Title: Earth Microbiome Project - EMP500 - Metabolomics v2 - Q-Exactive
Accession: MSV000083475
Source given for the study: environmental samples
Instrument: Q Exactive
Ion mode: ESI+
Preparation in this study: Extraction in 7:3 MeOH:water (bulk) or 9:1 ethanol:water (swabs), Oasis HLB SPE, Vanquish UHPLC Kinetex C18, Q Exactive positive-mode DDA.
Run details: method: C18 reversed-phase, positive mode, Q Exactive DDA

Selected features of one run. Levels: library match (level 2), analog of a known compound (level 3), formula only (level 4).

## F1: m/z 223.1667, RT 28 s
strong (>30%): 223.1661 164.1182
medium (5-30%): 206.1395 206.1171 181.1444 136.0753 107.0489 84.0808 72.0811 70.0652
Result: Ion C10H19N6+, likely [M+H]+ of C10H18N6; structure open.

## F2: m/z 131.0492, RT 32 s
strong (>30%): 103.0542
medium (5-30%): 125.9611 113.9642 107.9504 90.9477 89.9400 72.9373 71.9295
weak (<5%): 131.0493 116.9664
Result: C9H8O2, seen as [M+H-H2O]+. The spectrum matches Cinnamic acid, O=C(O)C=Cc1ccccc1 (MSI level 2). Regioisomers cannot be ruled out by MS2. Compound class: Phenylpropanoids and polyketides > Cinnamic acids and derivatives.

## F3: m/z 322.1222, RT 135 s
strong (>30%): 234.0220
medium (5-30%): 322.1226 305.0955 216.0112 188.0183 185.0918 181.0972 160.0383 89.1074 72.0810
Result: Peaks explained: 234.0220 C11H8NO3S+, 72.0810 C4H10N+. Formula only (level 4): ion C15H20N3O3S+; adduct uncertain.

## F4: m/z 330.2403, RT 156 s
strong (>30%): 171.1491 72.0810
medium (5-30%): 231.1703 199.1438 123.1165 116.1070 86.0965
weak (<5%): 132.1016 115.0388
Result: Composition C19H33NNaO2+; not identified further. This ion alone may not settle the call.

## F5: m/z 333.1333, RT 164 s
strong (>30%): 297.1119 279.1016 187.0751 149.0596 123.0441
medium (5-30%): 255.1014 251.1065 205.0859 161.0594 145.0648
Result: Assigned ions: 297.1119 C18H17O4+, 149.0596 C9H9O2+, 123.0441 C7H7O2+. Composition C18H21O6+; not identified further.

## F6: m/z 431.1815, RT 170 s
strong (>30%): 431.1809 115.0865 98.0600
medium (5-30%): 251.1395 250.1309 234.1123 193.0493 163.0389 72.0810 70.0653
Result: Main product ions: 115.0865 C5H11N2O+, 98.0600 C5H8NO+, 72.0810 C4H10N+, 70.0653 C4H8N+. Best ion formula, uncertain: C22H27N2O7+.

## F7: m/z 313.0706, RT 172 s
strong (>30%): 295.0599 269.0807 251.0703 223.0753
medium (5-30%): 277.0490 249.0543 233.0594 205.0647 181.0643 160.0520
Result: Fragments: 295.0599 C17H11O5+, 269.0807 C16H13O4+, 251.0703 C16H11O3+, 223.0753 C15H11O2+. Formula C17H12O6, ion [M+H]+. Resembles 4-(3,4-dihydroxyphenyl)-6,7-dihydroxynaphthalene-2-carboxylic acid (O=C(O)c1cc(-c2ccc(O)c(O)c2)c2cc(O)c(O)cc2c1) but not peak for peak; possibly an isomer. Compound class: Naphthalenes.

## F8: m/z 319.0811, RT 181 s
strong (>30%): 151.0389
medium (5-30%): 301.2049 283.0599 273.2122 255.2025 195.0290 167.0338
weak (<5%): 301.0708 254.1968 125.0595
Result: Assigned ions: 283.0599 C16H11O5+, 195.0290 C9H7O5+, 167.0338 C8H7O4+, 151.0389 C8H7O3+. Ion C16H15O7+, likely [M+H]+ of C16H14O7; structure open.
Candidates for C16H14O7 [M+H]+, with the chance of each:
Octoketide 4b, Cc1cc(O)cc2c1C(=O)CC(O)(Cc1cc(=O)cc(O)o1)O2 (0.10)
none of these (0.90)

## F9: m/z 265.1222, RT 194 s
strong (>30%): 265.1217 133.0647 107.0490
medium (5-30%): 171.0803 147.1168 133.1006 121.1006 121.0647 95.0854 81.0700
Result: Fragment formulas: 171.0803 C12H11O+, 133.0647 C9H9O+, 121.0647 C8H9O+, 107.0490 C7H7O+, 95.0854 C7H11+, 81.0700 C6H9+. Composition C18H17O2+; not identified further.

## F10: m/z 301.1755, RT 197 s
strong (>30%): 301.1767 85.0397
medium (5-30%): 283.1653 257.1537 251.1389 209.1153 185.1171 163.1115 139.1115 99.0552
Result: Main product ions: 283.1653 C14H23N2O4+, 251.1389 C13H19N2O3+, 185.1171 C10H17O3+, 139.1115 C9H15O+, 99.0552 C4H7N2O+, 85.0397 C3H5N2O+. Formula only (level 4): C14H24N2O5, [M+H]+.

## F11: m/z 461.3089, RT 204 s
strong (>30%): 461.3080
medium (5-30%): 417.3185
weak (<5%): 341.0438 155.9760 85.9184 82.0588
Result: No confident match or formula.

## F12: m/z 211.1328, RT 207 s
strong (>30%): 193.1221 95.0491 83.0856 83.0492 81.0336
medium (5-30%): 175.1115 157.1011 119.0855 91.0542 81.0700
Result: Main product ions: 83.0856 C6H11+, 81.0336 C5H5O+. Level 3: related to the [M+H-H2O]+ ion of Dodecanedioic acid, O=C(O)CCCCCCCCCCC(=O)O, with -H2 (-2.0157 Da). That gives C12H19O3+. The link is tentative.

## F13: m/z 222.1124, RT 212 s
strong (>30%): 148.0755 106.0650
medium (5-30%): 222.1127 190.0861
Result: Assigned ions: 190.0861 C11H12NO2+, 148.0755 C9H10NO+, 106.0650 C7H8N+. Ion C12H16NO3+, likely [M+H]+ of C12H15NO3; structure open.

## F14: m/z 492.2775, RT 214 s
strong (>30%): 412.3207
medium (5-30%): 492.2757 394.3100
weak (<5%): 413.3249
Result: Main product ions: 412.3207 C27H42NO2+, 394.3100 C27H40NO+. Composition C27H42NO5S+; not identified further.

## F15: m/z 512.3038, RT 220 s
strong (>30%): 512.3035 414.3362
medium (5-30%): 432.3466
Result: Fragments: 432.3466 C27H46NO3+, 414.3362 C27H44NO2+. Composition C27H46NO6S+; not identified further. Likely class: Steroids and steroid derivatives.

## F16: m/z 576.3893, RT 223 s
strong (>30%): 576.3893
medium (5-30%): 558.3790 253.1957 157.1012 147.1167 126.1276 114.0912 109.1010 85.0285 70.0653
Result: Peaks explained: 253.1957 C19H25+, 157.1012 C12H13+, 126.1276 C8H16N+, 109.1010 C8H13+, 85.0285 C4H5O2+, 70.0653 C4H8N+. Composition C33H54NO7+; not identified further. Likely class: Steroids and steroid derivatives.

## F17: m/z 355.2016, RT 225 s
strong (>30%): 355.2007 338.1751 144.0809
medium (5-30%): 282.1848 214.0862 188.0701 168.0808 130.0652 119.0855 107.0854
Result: Fragments: 338.1751 C21H24NO3+, 144.0809 C10H10N+, 107.0854 C8H11+. Composition C21H27N2O3+; not identified further.

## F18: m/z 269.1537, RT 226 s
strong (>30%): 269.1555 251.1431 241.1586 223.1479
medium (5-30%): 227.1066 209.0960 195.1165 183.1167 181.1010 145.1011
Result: No annotation.

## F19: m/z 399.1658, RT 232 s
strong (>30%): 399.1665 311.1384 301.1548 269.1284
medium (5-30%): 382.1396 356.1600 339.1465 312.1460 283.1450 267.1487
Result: Fragment formulas: 301.1548 C17H21N2O3+, 269.1284 C16H17N2O2+. Composition C20H23N4O5+; not identified further.

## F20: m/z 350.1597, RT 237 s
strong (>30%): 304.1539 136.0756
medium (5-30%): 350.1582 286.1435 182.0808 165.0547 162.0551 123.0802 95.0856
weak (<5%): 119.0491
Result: Main product ions: 304.1539 C17H22NO4+, 286.1435 C17H20NO3+, 165.0547 C9H9O3+, 136.0756 C8H10NO+. Ion C18H24NO6+, likely [M+H]+ of C18H23NO6; structure open. Likely class: Carboxylic acids and derivatives.

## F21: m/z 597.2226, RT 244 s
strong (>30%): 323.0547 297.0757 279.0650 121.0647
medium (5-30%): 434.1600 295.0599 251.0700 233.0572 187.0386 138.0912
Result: Assigned ions: 323.0547 C18H11O6+, 297.0757 C17H13O5+, 295.0599 C17H11O5+, 279.0650 C17H11O4+, 251.0700 C16H11O3+, 121.0647 C8H9O+. Ion C34H33N2O8+, likely [M+H]+ of C34H32N2O8; structure open.
Candidates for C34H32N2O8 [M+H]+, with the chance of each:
O=C(C=Cc1cc(O)c2c(c1)C(C(=O)NCCc1ccc(O)cc1)C(c1ccc(O)c(O)c1)O2)NCCc1ccc(O)cc1 (0.49)
none of these (0.51)

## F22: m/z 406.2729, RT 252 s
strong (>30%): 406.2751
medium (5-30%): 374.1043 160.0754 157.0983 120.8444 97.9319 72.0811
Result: Unassigned.

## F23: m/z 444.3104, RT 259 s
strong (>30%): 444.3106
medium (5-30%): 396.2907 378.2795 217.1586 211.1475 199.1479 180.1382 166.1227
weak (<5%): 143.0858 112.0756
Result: Main product ions: 217.1586 C15H21O+, 199.1479 C15H19+. Composition C27H42NO4+; not identified further.

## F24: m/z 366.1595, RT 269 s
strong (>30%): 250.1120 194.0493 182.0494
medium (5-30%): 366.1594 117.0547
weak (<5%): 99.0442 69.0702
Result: Assigned ions: 250.1120 C11H16N5S+, 194.0493 C7H8N5S+, 182.0494 C6H8N5S+, 117.0547 C5H9O3+. Ion C16H24N5O3S+, likely [M+H]+ of C16H23N5O3S; structure open.
Candidates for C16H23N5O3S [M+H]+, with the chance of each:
CSc1nc(NCC=C(C)C)c2ncn(C3CC(O)C(CO)O3)c2n1 (in silico) (0.19)
none of these (0.81)

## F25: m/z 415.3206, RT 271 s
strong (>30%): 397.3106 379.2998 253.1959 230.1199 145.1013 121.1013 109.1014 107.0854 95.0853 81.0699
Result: Not annotated.

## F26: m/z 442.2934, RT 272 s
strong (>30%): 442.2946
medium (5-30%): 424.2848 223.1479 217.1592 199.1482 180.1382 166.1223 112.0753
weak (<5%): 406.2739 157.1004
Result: Assigned ions: 199.1482 C15H19+, 180.1382 C11H18NO+, 166.1223 C10H16NO+. Precursor ion composition C27H40NO4+; no structure assigned.

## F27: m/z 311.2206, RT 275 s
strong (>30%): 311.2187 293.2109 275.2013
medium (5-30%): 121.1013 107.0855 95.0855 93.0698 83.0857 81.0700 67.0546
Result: Peaks explained: 293.2109 C18H29O3+, 275.2013 C18H27O2+. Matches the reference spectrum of FA 18:2;O3: C18H32O5, ion [M+H-H2O]+. Class: fatty acid.

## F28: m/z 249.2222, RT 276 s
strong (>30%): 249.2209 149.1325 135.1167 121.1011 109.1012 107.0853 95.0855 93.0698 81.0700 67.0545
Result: Fragment formulas: 149.1325 C11H17+, 109.1012 C8H13+, 95.0855 C7H11+, 93.0698 C7H9+, 81.0700 C6H9+, 67.0545 C5H7+. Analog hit: FA 18:3;O | [M+H-H2O]+ | delta -27.9949 | -CO. Ion formula C17H29O+. The formula is firmer than the structure.

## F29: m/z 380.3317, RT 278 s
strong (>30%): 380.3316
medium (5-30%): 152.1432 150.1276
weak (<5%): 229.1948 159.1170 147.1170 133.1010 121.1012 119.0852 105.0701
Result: Assigned ions: 229.1948 C17H25+, 159.1170 C12H15+, 152.1432 C10H18N+, 150.1276 C10H16N+, 119.0852 C9H11+, 105.0701 C8H9+. The ion is best explained as C27H42N+.

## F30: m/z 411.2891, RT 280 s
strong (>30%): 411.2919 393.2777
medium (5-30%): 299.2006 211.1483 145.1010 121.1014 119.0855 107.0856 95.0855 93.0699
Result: Not annotated.
